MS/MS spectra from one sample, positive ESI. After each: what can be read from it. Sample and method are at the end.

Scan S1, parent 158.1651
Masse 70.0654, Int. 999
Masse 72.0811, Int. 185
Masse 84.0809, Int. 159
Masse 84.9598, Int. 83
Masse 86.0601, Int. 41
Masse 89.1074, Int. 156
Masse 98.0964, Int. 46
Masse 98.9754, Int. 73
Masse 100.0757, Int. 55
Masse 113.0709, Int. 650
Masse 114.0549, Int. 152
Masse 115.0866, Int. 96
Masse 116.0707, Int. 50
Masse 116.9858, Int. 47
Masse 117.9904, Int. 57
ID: C8H20N3+; most likely C8H19N3 as [M+H]+. No structure assigned. Likely class: Organonitrogen compounds. Observed at 0.2 min.
Peak assignments: m/z 70.0654 C4H8N+; m/z 72.0811 C4H10N+; m/z 84.0809 C5H10N+; m/z 89.1074 C4H13N2+; m/z 98.0964 C6H12N+
Candidates for C8H19N3 [M+H]+, with the chance of each: NCC=CCNCCCCN (in silico) (12%); CNCCCNCC=CCN (in silico) (3%); something else (85%)

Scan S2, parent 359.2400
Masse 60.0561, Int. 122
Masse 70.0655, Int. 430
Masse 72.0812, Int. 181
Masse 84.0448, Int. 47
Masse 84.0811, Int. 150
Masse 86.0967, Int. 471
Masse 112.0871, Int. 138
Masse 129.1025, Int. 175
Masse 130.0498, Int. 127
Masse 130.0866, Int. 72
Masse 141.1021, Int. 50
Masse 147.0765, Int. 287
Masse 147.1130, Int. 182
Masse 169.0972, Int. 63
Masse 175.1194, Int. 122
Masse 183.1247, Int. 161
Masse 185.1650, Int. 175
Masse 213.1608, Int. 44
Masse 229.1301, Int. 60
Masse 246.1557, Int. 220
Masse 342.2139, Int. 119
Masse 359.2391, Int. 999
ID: C15H31N6O4+; most likely C15H30N6O4 as [M+H]+. No structure assigned. Likely class: Polypeptides. Observed at 0.4 min.
Peak assignments: m/z 70.0655 C4H8N+; m/z 72.0812 C4H10N+; m/z 84.0448 C4H6NO+; m/z 84.0811 C5H10N+; m/z 86.0967 C5H12N+; m/z 112.0871 C5H10N3+; m/z 129.1025 C6H13N2O+; m/z 130.0498 C5H8NO3+; m/z 130.0866 C6H12NO2+; m/z 141.1021 C7H13N2O+; m/z 147.0765 C5H11N2O3+; m/z 147.1130 C6H15N2O2+; m/z 169.0972 C8H13N2O2+; m/z 175.1194 C6H15N4O2+; m/z 183.1247 C8H15N4O+; m/z 185.1650 C10H21N2O+; m/z 213.1608 C11H21N2O2+; m/z 229.1301 C9H17N4O3+; m/z 246.1557 C9H20N5O3+; m/z 342.2139 C15H28N5O4+; m/z 359.2391 precursor

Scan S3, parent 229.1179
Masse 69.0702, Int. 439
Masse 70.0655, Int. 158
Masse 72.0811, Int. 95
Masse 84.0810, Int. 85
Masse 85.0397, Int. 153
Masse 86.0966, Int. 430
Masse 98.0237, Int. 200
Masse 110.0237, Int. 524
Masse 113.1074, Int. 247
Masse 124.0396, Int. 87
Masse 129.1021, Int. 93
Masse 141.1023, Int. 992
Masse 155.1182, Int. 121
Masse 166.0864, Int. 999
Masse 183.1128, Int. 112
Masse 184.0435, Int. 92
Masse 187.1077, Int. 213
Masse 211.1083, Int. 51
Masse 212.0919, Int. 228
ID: Composition C10H17N2O4+; not identified further. Likely class: Carboxylic acids and derivatives. Observed at 0.5 min.
Peak assignments: m/z 69.0702 C5H9+; m/z 70.0655 C4H8N+; m/z 72.0811 C4H10N+; m/z 84.0810 C5H10N+; m/z 85.0397 C3H5N2O+; m/z 86.0966 C5H12N+; m/z 98.0237 C4H4NO2+; m/z 110.0237 C5H4NO2+; m/z 113.1074 C6H13N2+; m/z 124.0396 C6H6NO2+; m/z 129.1021 C6H13N2O+; m/z 141.1023 C7H13N2O+; m/z 155.1182 C8H15N2O+; m/z 166.0864 C9H12NO2+; m/z 183.1128 C9H15N2O2+; m/z 187.1077 C8H15N2O3+; m/z 211.1083 C10H15N2O3+; m/z 212.0919 C10H14NO4+

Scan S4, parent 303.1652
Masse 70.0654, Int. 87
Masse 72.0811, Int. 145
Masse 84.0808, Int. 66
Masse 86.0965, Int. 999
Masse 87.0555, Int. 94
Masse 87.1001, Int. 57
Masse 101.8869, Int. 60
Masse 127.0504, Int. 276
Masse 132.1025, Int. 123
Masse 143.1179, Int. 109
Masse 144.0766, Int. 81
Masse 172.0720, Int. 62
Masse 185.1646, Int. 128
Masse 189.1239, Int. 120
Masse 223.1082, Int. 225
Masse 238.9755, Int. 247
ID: C12H23N4O5+; most likely C12H22N4O5 as [M+H]+. No structure assigned. Observed at 0.7 min.
Peak assignments: m/z 70.0654 C4H8N+; m/z 72.0811 C4H10N+; m/z 84.0808 C5H10N+; m/z 86.0965 C5H12N+; m/z 87.0555 C3H7N2O+; m/z 127.0504 C5H7N2O2+; m/z 132.1025 C6H14NO2+; m/z 143.1179 C7H15N2O+; m/z 144.0766 C5H10N3O2+; m/z 172.0720 C6H10N3O3+; m/z 185.1646 C10H21N2O+; m/z 189.1239 C8H17N2O3+; m/z 223.1082 C11H15N2O3+

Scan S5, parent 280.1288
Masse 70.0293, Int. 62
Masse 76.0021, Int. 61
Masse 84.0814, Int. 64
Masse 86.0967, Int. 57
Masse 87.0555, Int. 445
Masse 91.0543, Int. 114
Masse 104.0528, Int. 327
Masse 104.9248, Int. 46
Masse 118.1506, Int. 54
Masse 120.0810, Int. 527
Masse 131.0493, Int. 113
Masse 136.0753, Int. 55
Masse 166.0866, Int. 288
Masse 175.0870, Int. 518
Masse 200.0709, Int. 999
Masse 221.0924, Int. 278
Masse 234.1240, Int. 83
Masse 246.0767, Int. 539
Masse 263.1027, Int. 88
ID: Tentative: asparaginyl-phenylalanine (C13H17N3O4, [M+H]+), NC(=O)CC(N)C(=O)NC(Cc1ccccc1)C(=O)O, or a close isomer. Compound class: Organic acids and derivatives > Carboxylic acids and derivatives. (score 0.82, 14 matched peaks). Observed at 0.8 min.
Peak assignments: m/z 70.0293 C3H4NO+; m/z 84.0814 C5H10N+; m/z 86.0967 C5H12N+; m/z 87.0555 C3H7N2O+; m/z 91.0543 C7H7+; m/z 120.0810 C8H10N+; m/z 131.0493 C9H7O+; m/z 166.0866 C9H12NO2+; m/z 175.0870 C10H11N2O+; m/z 200.0709 C12H10NO2+; m/z 221.0924 C11H13N2O3+; m/z 234.1240 C12H16N3O2+; m/z 263.1027 C13H15N2O4+

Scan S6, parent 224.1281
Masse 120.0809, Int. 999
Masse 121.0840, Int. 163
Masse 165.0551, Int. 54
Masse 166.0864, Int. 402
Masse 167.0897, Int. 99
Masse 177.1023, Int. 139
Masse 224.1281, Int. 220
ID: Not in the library, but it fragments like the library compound (CCC(=O)NC(Cc1ccccc1)C(=O)O) offset by +2.0157 = +H2. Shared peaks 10, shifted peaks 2. So [M+H]+ of C12H17NO3. The scaffold is a hypothesis. Observed at 0.8 min.
Peak assignments: m/z 120.0809 C8H10N+; m/z 165.0551 C9H9O3+; m/z 166.0864 C9H12NO2+; m/z 224.1281 precursor

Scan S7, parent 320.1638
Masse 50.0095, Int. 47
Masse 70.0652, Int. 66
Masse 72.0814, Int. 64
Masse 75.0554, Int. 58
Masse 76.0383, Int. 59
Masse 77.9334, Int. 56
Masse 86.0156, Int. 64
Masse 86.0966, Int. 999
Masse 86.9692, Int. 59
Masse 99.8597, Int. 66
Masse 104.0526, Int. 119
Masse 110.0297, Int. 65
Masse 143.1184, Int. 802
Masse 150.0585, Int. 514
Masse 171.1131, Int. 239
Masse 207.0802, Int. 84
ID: C13H26N3O4S+; most likely C13H25N3O4S as [M+H]+. No structure assigned. Observed at 2.0 min.
Peak assignments: m/z 70.0652 C4H8N+; m/z 72.0814 C4H10N+; m/z 75.0554 C2H7N2O+; m/z 86.0966 C5H12N+; m/z 104.0526 C4H10NS+; m/z 143.1184 C7H15N2O+; m/z 150.0585 C5H12NO2S+; m/z 171.1131 C8H15N2O2+; m/z 207.0802 C7H15N2O3S+
Candidates for C13H25N3O4S [M+H]+, with the chance of each: Gly-Ile-Met, CCC(C)C(NC(=O)CN)C(=O)NC(CCSC)C(=O)O (17%); something else (83%)

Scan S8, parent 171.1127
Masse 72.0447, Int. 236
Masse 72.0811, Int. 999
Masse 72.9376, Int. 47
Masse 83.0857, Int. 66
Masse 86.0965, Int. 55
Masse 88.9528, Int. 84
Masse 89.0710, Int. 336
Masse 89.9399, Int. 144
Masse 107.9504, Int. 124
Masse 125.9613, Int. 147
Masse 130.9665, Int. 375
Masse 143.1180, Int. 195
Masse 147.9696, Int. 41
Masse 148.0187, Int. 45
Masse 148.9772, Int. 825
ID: Composition C8H15N2O2+; not identified further. Observed at 2.2 min.
Peak assignments: m/z 72.0447 C3H6NO+; m/z 72.0811 C4H10N+; m/z 83.0857 C6H11+; m/z 86.0965 C5H12N+; m/z 89.0710 C3H9N2O+; m/z 143.1180 C7H15N2O+
Candidates for C8H14N2O2 [M+H]+, with the chance of each: 2-methyl-5-propan-2-yl-2,5-dihydropyrazine-3,6-diol, CC1N=C(O)C(C(C)C)N=C1O (9%); 3-(2-methylpropyl)piperazine-2,5-dione, CC(C)CC1NC(=O)CNC1=O (4%); something else (87%)

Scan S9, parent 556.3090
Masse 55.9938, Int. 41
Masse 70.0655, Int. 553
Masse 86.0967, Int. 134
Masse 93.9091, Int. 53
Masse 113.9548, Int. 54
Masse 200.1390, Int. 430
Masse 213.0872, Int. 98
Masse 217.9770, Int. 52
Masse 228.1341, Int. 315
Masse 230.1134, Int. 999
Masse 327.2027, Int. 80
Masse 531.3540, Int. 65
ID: C24H42N7O8+; most likely C24H41N7O8 as [M+H]+. No structure assigned. Observed at 2.2 min.
Peak assignments: m/z 70.0655 C4H8N+; m/z 86.0967 C5H12N+; m/z 200.1390 C9H18N3O2+; m/z 213.0872 C9H13N2O4+; m/z 228.1341 C10H18N3O3+; m/z 230.1134 C9H16N3O4+
Candidates for C24H41N7O8 [M+H]+, with the chance of each: CCC(C)C(NC(=O)C(N)CC(N)=O)C(=O)NC(C(=O)N1CCCC1C(=O)NC(CC(N)=O)C(=O)O)C(C)C (in silico) (12%); CC(C)CC(NC(=O)C(N)CC(N)=O)C(=O)NC(C(=O)N1CCCC1C(=O)NC(CC(N)=O)C(=O)O)C(C)C (in silico) (3%); something else (85%)

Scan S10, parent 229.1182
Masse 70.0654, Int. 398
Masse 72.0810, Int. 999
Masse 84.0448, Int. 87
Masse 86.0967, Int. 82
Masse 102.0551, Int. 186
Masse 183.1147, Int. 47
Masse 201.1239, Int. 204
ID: Tentative composition C10H17N2O4+. Likely class: Carboxylic acids and derivatives. Observed at 2.4 min.
Peak assignments: m/z 70.0654 C4H8N+; m/z 72.0810 C4H10N+; m/z 84.0448 C4H6NO+; m/z 86.0967 C5H12N+; m/z 102.0551 C4H8NO2+; m/z 201.1239 C9H17N2O3+

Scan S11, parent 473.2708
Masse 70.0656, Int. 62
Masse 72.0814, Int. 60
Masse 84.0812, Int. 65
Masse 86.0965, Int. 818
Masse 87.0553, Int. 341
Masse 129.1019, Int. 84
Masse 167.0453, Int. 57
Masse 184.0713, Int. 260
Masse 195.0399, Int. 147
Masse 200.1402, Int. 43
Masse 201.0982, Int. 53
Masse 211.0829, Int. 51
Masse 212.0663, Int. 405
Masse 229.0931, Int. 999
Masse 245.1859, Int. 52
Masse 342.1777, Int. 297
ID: C20H37N6O7+; most likely C20H36N6O7 as [M+H]+. No structure assigned. Likely class: Polypeptides. Observed at 2.6 min.
Peak assignments: m/z 70.0656 C4H8N+; m/z 72.0814 C4H10N+; m/z 84.0812 C5H10N+; m/z 86.0965 C5H12N+; m/z 87.0553 C3H7N2O+; m/z 129.1019 C6H13N2O+; m/z 167.0453 C7H7N2O3+; m/z 184.0713 C7H10N3O3+; m/z 195.0399 C8H7N2O4+; m/z 200.1402 C9H18N3O2+; m/z 201.0982 C7H13N4O3+; m/z 211.0829 C8H11N4O3+; m/z 212.0663 C8H10N3O4+; m/z 229.0931 C8H13N4O4+; m/z 245.1859 C12H25N2O3+; m/z 342.1777 C14H24N5O5+

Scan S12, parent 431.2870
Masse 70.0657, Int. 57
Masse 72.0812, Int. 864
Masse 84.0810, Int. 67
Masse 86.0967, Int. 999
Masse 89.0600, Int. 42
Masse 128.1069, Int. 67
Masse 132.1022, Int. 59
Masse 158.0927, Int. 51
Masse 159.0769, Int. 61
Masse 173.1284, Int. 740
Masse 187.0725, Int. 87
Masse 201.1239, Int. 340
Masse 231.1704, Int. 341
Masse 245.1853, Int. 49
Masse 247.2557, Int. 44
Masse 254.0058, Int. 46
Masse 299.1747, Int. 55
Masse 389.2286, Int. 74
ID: C20H39N4O6+; most likely C20H38N4O6 as [M+H]+. No structure assigned. Observed at 2.8 min.
Peak assignments: m/z 70.0657 C4H8N+; m/z 72.0812 C4H10N+; m/z 84.0810 C5H10N+; m/z 86.0967 C5H12N+; m/z 89.0600 C4H9O2+; m/z 128.1069 C7H14NO+; m/z 132.1022 C6H14NO2+; m/z 158.0927 C6H12N3O2+; m/z 159.0769 C6H11N2O3+; m/z 173.1284 C8H17N2O2+; m/z 187.0725 C7H11N2O4+; m/z 201.1239 C9H17N2O3+; m/z 231.1704 C11H23N2O3+; m/z 245.1853 C12H25N2O3+; m/z 299.1747 C18H23N2O2+

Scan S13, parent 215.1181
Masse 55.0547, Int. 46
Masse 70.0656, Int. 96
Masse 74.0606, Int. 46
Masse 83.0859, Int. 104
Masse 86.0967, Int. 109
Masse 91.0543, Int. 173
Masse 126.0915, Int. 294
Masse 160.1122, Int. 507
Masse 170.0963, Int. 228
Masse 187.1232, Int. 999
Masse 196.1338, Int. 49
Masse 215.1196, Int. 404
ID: Composition C13H15N2O+; not identified further. Observed at 2.8 min.
Peak assignments: m/z 55.0547 C4H7+; m/z 70.0656 C4H8N+; m/z 74.0606 C3H8NO+; m/z 83.0859 C6H11+; m/z 91.0543 C7H7+; m/z 126.0915 C7H12NO+; m/z 160.1122 C11H14N+; m/z 170.0963 C12H12N+; m/z 187.1232 C12H15N2+; m/z 215.1196 precursor

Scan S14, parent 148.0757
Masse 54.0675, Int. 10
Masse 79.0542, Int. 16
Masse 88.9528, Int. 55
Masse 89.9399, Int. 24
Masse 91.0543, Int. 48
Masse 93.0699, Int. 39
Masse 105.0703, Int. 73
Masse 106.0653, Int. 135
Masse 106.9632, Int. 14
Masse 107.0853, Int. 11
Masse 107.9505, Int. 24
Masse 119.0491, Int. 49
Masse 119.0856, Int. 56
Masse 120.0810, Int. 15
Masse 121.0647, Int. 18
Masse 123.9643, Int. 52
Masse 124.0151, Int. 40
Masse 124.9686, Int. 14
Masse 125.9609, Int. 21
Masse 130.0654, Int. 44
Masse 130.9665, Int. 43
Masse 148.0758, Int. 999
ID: Composition C9H10NO+; not identified further. Observed at 3.0 min.
Peak assignments: m/z 79.0542 C6H7+; m/z 91.0543 C7H7+; m/z 93.0699 C7H9+; m/z 105.0703 C8H9+; m/z 106.0653 C7H8N+; m/z 119.0491 C8H7O+; m/z 120.0810 C8H10N+; m/z 121.0647 C8H9O+; m/z 130.0654 C9H8N+; m/z 148.0758 precursor
Candidates for C9H9NO [M+H]+, with the chance of each: O=C1CCc2ccccc2N1 (26%); 2,3-dihydro-1H-quinolin-4-one, O=C1CCNc2ccccc21 (7%); Indole-3-carbinol, OCc1c[nH]c2ccccc12 (4%); something else (63%)

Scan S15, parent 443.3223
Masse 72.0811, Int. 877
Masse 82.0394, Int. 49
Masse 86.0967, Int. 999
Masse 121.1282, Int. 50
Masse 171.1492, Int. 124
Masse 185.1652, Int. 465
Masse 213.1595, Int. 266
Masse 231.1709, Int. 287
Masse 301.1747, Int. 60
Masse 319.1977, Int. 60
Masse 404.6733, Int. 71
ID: C22H43N4O5+; most likely C22H42N4O5 as [M+H]+. No structure assigned. Likely class: Polypeptides. Observed at 3.2 min.
Peak assignments: m/z 72.0811 C4H10N+; m/z 82.0394 C3H4N3+; m/z 86.0967 C5H12N+; m/z 171.1492 C9H19N2O+; m/z 185.1652 C10H21N2O+; m/z 213.1595 C11H21N2O2+; m/z 231.1709 C11H23N2O3+; m/z 319.1977 C13H27N4O5+
Candidates for C22H42N4O5 [M+H]+, with the chance of each: CC(C)CC(NC(=O)C(NC(=O)C(CC(C)C)NC(=O)C(N)C(C)C)C(C)C)C(=O)O (11%); something else (89%)

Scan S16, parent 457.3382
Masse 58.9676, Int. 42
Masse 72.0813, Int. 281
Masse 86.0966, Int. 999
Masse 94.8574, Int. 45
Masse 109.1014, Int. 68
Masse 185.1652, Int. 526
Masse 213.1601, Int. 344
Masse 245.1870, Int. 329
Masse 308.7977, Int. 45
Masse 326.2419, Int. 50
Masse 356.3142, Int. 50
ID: C23H45N4O5+; most likely C23H44N4O5 as [M+H]+. No structure assigned. Observed at 3.5 min.
Peak assignments: m/z 72.0813 C4H10N+; m/z 86.0966 C5H12N+; m/z 109.1014 C8H13+; m/z 185.1652 C10H21N2O+; m/z 213.1601 C11H21N2O2+; m/z 245.1870 C12H25N2O3+

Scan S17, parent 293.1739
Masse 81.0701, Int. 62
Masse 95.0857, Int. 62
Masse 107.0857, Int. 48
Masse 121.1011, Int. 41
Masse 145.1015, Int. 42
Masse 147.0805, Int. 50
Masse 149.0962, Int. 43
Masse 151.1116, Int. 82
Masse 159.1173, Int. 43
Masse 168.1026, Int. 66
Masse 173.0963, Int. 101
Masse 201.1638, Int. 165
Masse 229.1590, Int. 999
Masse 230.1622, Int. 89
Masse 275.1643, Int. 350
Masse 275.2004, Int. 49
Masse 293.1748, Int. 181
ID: Tentative composition C17H25O4+. Observed at 3.7 min.
Peak assignments: m/z 81.0701 C6H9+; m/z 95.0857 C7H11+; m/z 107.0857 C8H11+; m/z 121.1011 C9H13+; m/z 145.1015 C11H13+; m/z 147.0805 C10H11O+; m/z 149.0962 C10H13O+; m/z 151.1116 C10H15O+; m/z 159.1173 C12H15+; m/z 173.0963 C12H13O+; m/z 201.1638 C15H21+; m/z 229.1590 C16H21O+; m/z 275.1643 C17H23O3+; m/z 293.1748 precursor

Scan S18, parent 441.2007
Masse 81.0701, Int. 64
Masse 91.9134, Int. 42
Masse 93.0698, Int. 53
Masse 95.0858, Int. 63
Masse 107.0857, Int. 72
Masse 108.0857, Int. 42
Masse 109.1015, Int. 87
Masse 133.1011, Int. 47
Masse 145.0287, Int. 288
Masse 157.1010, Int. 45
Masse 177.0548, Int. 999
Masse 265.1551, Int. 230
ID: C24H29N2O6+; most likely C24H28N2O6 as [M+H]+. No structure assigned. Likely class: Cinnamic acids and derivatives. Observed at 3.8 min.
Peak assignments: m/z 81.0701 C6H9+; m/z 93.0698 C7H9+; m/z 95.0858 C7H11+; m/z 107.0857 C8H11+; m/z 109.1015 C8H13+; m/z 133.1011 C10H13+; m/z 145.0287 C9H5O2+; m/z 157.1010 C12H13+; m/z 177.0548 C10H9O3+; m/z 265.1551 C14H21N2O3+
Candidates for C24H28N2O6 [M+H]+, with the chance of each: Diferuloyl putrescine, COc1cc(C=CC(=O)NCCCCNC(=O)C=Cc2ccc(O)c(OC)c2)ccc1O (30%); COc1cc(C=CC(=O)N(CCCCN)C(=O)C=Cc2ccc(O)c(OC)c2)ccc1O (3%); COc1cc(C=CC(=O)NCCC(O)CCNC(=O)C=Cc2ccc(O)cc2)ccc1O (3%); something else (64%)

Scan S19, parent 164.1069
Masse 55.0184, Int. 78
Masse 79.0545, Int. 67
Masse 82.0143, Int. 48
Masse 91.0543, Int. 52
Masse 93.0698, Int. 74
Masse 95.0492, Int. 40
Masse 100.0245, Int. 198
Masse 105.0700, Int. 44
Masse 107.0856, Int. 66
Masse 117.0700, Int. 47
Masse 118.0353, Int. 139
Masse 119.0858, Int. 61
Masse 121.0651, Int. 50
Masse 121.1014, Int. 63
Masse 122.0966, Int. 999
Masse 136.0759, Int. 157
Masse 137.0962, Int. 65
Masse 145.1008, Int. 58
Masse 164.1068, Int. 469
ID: Composition C10H14NO+; not identified further. Observed at 4.1 min.
Peak assignments: m/z 55.0184 C3H3O+; m/z 79.0545 C6H7+; m/z 91.0543 C7H7+; m/z 93.0698 C7H9+; m/z 95.0492 C6H7O+; m/z 105.0700 C8H9+; m/z 107.0856 C8H11+; m/z 117.0700 C9H9+; m/z 119.0858 C9H11+; m/z 121.0651 C8H9O+; m/z 121.1014 C9H13+; m/z 122.0966 C8H12N+; m/z 136.0759 C8H10NO+; m/z 137.0962 C9H13O+; m/z 164.1068 precursor

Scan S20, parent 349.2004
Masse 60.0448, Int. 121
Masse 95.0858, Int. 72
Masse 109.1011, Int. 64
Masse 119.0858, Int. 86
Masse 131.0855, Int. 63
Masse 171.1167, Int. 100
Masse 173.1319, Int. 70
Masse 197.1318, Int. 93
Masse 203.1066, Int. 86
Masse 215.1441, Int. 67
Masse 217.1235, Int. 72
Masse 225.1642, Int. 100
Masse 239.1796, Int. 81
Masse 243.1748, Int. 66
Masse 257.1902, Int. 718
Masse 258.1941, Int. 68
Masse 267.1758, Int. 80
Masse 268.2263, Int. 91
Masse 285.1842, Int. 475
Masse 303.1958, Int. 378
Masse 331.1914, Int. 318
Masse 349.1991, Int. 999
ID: No confident match or formula. Observed at 4.2 min.

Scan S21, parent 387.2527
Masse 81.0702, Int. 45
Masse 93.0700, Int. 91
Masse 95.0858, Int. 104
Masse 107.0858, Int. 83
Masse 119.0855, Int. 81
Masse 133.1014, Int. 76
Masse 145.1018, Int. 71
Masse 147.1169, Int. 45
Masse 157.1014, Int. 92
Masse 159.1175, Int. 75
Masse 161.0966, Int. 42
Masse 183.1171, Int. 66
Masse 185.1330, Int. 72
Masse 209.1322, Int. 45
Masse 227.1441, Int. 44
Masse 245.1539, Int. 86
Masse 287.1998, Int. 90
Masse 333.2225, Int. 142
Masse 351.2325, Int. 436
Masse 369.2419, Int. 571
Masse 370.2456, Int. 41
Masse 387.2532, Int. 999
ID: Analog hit: Dehydrocholic acid | CC(CCC(=O)O)C1CCC2C3C(=O)CC4CC(=O)CCC4(C)C3CC(=O)C12C | [M+H-H2O]+ | delta +2.0157 | +H2. 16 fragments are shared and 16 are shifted. Ion formula C24H35O4+. The link is tentative. Observed at 4.5 min.
Peak assignments: m/z 93.0700 C7H9+; m/z 95.0858 C7H11+; m/z 107.0858 C8H11+; m/z 119.0855 C9H11+; m/z 133.1014 C10H13+; m/z 145.1018 C11H13+; m/z 147.1169 C11H15+; m/z 157.1014 C12H13+; m/z 159.1175 C12H15+; m/z 161.0966 C11H13O+; m/z 183.1171 C14H15+; m/z 185.1330 C14H17+; m/z 209.1322 C16H17+; m/z 227.1441 C16H19O+; m/z 245.1539 C16H21O2+; m/z 333.2225 C24H29O+; m/z 351.2325 C24H31O2+; m/z 369.2419 C24H33O3+; m/z 387.2532 precursor

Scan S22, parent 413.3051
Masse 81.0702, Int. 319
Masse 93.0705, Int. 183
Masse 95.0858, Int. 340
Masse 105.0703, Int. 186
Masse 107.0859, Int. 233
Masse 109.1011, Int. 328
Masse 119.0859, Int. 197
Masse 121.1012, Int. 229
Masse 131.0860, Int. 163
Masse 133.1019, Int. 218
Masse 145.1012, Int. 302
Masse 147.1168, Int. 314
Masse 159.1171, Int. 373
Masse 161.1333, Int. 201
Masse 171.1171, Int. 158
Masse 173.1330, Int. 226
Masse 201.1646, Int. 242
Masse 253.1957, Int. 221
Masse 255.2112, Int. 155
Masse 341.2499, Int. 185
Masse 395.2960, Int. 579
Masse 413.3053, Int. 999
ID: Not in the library, but it fragments like 9-acetyl-17-hydroxy-10,14-dimethyl-20-oxahexacyclo[11.9.0.0<2,10>.0<4,9>.0<14, 19>.0<19,21>]docosane (CC(=O)C12CCCCC1CC1C3CC4OC45CC(O)CCC5(C)C3CCC12C) offset by +26.0157 = +C2H2. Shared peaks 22, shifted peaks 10. Likely C27H40O3, observed as [M+H]+. The scaffold is a hypothesis. Observed at 4.6 min.
Peak assignments: m/z 81.0702 C6H9+; m/z 93.0705 C7H9+; m/z 95.0858 C7H11+; m/z 105.0703 C8H9+; m/z 107.0859 C8H11+; m/z 109.1011 C8H13+; m/z 119.0859 C9H11+; m/z 121.1012 C9H13+; m/z 131.0860 C10H11+; m/z 133.1019 C10H13+; m/z 145.1012 C11H13+; m/z 147.1168 C11H15+; m/z 159.1171 C12H15+; m/z 161.1333 C12H17+; m/z 171.1171 C13H15+; m/z 173.1330 C13H17+; m/z 201.1646 C15H21+; m/z 253.1957 C19H25+; m/z 395.2960 C27H39O2+; m/z 413.3053 precursor

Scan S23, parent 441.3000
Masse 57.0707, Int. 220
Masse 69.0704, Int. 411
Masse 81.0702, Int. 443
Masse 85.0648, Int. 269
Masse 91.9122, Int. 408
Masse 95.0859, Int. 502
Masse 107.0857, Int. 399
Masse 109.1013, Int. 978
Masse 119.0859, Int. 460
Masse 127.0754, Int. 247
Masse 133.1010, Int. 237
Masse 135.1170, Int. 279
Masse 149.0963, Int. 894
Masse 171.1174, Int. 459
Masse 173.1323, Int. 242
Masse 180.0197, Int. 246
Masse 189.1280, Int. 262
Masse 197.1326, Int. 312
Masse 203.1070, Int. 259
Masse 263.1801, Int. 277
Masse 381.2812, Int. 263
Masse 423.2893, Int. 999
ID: Composition C28H41O4+; not identified further. Observed at 4.6 min.
Peak assignments: m/z 57.0707 C4H9+; m/z 69.0704 C5H9+; m/z 81.0702 C6H9+; m/z 85.0648 C5H9O+; m/z 95.0859 C7H11+; m/z 107.0857 C8H11+; m/z 109.1013 C8H13+; m/z 119.0859 C9H11+; m/z 127.0754 C7H11O2+; m/z 133.1010 C10H13+; m/z 135.1170 C10H15+; m/z 149.0963 C10H13O+; m/z 171.1174 C13H15+; m/z 173.1323 C13H17+; m/z 189.1280 C13H17O+; m/z 197.1326 C15H17+; m/z 203.1070 C13H15O2+; m/z 263.1801 C20H23+; m/z 423.2893 C28H39O3+

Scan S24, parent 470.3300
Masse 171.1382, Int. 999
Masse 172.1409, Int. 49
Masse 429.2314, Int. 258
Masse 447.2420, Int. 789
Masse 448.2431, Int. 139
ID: No confident match or formula. Observed at 5.2 min.

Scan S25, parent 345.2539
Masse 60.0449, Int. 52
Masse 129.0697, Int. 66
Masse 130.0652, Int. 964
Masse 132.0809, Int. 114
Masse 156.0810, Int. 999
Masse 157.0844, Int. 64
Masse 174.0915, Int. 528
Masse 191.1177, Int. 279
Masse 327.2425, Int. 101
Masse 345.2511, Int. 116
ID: C21H33N2O2+; most likely C21H32N2O2 as [M+H]+. No structure assigned. Likely class: Indoles and derivatives. Observed at 5.9 min.
Peak assignments: m/z 60.0449 C2H6NO+; m/z 129.0697 C10H9+; m/z 130.0652 C9H8N+; m/z 132.0809 C9H10N+; m/z 156.0810 C11H10N+; m/z 174.0915 C11H12NO+; m/z 191.1177 C11H15N2O+; m/z 327.2425 C21H31N2O+; m/z 345.2511 precursor
Candidates for C21H32N2O2 [M+H]+, with the chance of each: CCCCCCCCCC(=O)NC(CO)Cc1c[nH]c2ccccc12 (in silico) (21%); something else (79%)

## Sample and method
Organism: Rattus norvegicus
Acquired on: Q Exactive
Preparation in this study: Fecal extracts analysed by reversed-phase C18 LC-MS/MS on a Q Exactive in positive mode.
Material: feces
Setting: chronic disruption of rhythms
Treatment: prebiotic diet
Title: ONR Primary - Rat - fecal
